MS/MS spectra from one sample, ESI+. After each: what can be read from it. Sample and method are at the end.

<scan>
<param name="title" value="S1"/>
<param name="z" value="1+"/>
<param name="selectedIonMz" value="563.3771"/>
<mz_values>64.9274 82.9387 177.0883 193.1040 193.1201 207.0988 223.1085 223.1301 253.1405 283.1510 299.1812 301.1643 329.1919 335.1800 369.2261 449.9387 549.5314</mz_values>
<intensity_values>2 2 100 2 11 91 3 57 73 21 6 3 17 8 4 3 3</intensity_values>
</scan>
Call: Not annotated. Observed at 365 s.

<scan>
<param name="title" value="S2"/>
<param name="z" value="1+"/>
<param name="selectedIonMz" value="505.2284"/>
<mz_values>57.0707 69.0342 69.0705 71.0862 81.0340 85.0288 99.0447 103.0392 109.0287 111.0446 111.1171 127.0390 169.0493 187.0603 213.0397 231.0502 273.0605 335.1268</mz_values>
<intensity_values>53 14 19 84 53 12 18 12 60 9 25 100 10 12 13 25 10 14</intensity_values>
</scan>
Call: Likely formula C23H36O12 ([M+H]+, ion C23H37O12+). Confidence 0.75. Observed at 387 s.
Annotated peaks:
  273.0605 C11H13O8+
  231.0502 C9H11O7+
  213.0397 C9H9O6+
  187.0603 C8H11O5+
  169.0493 C8H9O4+
  127.0390 C6H7O3+
  111.1171 C8H15+
  111.0446 C6H7O2+
  109.0287 C6H5O2+
  103.0392 C4H7O3+
  99.0447 C5H7O2+
  85.0288 C4H5O2+
  81.0340 C5H5O+
  71.0862 C5H11+
  69.0705 C5H9+
  69.0342 C4H5O+
  57.0707 C4H9+

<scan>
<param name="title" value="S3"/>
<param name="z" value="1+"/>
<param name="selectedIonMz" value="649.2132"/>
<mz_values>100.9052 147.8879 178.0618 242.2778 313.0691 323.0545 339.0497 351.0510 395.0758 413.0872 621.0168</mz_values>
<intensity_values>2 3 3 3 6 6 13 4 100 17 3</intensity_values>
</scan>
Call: Best ion formula, uncertain: C31H37O15+. Confidence 0.57. Observed at 359 s.
Annotated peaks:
  413.0872 C21H17O9+
  395.0758 C21H15O8+
  351.0510 C19H11O7+
  339.0497 C18H11O7+
  323.0545 C18H11O6+

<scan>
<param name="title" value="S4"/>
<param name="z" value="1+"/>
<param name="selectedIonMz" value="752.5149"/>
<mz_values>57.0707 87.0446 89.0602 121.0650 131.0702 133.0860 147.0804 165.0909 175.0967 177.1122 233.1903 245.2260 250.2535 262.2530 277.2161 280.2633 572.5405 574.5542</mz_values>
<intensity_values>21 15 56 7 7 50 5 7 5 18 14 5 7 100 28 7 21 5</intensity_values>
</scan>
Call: Ion formula C38H74NO13+; adduct and structure open. Confidence 0.99. Observed at 488 s.
Annotated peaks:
  280.2633 C18H34NO+
  277.2161 C18H29O2+
  262.2530 C18H32N+
  250.2535 C17H32N+
  245.2260 C18H29+
  233.1903 C16H25O+
  177.1122 C8H17O4+
  175.0967 C8H15O4+
  165.0909 C10H13O2+
  147.0804 C10H11O+
  133.0860 C6H13O3+
  131.0702 C6H11O3+
  121.0650 C8H9O+
  89.0602 C4H9O2+
  87.0446 C4H7O2+
  57.0707 C4H9+

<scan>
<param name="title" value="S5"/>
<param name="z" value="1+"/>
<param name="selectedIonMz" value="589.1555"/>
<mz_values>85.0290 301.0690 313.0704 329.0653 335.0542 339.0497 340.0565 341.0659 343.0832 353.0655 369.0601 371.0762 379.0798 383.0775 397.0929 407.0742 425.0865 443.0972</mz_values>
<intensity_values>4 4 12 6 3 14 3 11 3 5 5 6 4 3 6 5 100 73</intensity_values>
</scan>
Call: Likely formula C28H28O14 ([M+H]+, ion C28H29O14+). Confidence 0.77. Observed at 334 s.
Annotated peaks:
  443.0972 C22H19O10+
  425.0865 C22H17O9+
  397.0929 C21H17O8+
  379.0798 C21H15O7+
  371.0762 C19H15O8+
  369.0601 C19H13O8+
  353.0655 C19H13O7+
  341.0659 C18H13O7+
  339.0497 C18H11O7+
  329.0653 C17H13O7+
  313.0704 C17H13O6+

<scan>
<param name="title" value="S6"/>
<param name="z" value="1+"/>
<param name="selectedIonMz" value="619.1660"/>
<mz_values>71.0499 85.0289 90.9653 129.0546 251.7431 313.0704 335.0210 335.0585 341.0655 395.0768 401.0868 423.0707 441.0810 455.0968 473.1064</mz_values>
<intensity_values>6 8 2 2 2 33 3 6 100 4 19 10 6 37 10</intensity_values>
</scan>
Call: Likely formula C29H30O15 ([M+H]+, ion C29H31O15+). Confidence 0.86. Observed at 331 s.
Candidates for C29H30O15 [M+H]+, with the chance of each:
  0.12 COC(=O)c1c(OC2OC(C)C(O)C(O)C2O)cc2cc3c(c(O)c2c1C)C(=O)C1(OC)C(=O)C=C(OC)C(O)C1(O)C3=O (in silico)
  0.88 not listed
Annotated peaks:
  473.1064 C23H21O11+
  455.0968 C23H19O10+
  441.0810 C22H17O10+
  423.0707 C22H15O9+
  401.0868 C20H17O9+
  395.0768 C21H15O8+
  341.0655 C18H13O7+
  313.0704 C17H13O6+
  85.0289 C4H5O2+
  71.0499 C4H7O+

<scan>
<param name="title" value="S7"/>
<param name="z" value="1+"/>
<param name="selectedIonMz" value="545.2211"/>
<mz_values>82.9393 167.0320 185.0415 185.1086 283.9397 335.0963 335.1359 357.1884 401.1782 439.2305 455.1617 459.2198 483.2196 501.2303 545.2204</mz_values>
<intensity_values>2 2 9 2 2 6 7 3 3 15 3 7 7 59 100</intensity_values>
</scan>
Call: Likely formula C23H38O13 ([M+Na]+, ion C23H38NaO13+). Another ion of the same compound would help confirm this. Confidence 0.93. Observed at 386 s.
Annotated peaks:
  545.2204 C23H38NaO13+ (precursor)
  501.2303 C22H38NaO11+
  483.2196 C22H36NaO10+
  459.2198 C20H36NaO10+
  439.2305 C21H36NaO8+
  401.1782 C17H30NaO9+
  357.1884 C16H30NaO7+
  185.0415 C6H10NaO5+
  167.0320 C6H8NaO4+

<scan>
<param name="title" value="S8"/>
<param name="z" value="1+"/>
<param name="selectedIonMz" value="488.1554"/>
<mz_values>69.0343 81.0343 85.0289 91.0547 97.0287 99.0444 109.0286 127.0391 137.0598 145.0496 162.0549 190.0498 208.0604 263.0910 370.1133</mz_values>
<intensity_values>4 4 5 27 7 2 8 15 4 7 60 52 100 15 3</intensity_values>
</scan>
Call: Likely formula C24H25NO10 ([M+H]+, ion C24H26NO10+). Confidence 0.94. Observed at 332 s.
Annotated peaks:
  263.0910 C14H15O5+
  208.0604 C10H10NO4+
  190.0498 C10H8NO3+
  162.0549 C9H8NO2+
  145.0496 C6H9O4+
  127.0391 C6H7O3+
  109.0286 C6H5O2+
  97.0287 C5H5O2+
  91.0547 C7H7+
  85.0289 C4H5O2+
  69.0343 C4H5O+

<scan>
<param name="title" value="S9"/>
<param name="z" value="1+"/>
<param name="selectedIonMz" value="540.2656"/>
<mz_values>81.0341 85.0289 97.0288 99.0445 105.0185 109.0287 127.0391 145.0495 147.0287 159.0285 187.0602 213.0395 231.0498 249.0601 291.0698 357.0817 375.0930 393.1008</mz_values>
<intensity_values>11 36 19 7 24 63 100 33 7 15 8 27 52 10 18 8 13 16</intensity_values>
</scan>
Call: Likely formula C23H38O13 ([M+NH4]+, ion C23H42NO13+). Confidence 1.00. Observed at 386 s.
Annotated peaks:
  249.0601 C9H13O8+
  231.0498 C9H11O7+
  213.0395 C9H9O6+
  187.0602 C8H11O5+
  159.0285 C6H7O5+
  147.0287 C5H7O5+
  145.0495 C6H9O4+
  127.0391 C6H7O3+
  109.0287 C6H5O2+
  105.0185 C3H5O4+
  99.0445 C5H7O2+
  97.0288 C5H5O2+
  85.0289 C4H5O2+
  81.0341 C5H5O+

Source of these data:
Sample origin: Schizachyrium scoparium
MS platform: Orbitrap Fusion
Material: flower
Setting: botanical garden, adult live plants
Data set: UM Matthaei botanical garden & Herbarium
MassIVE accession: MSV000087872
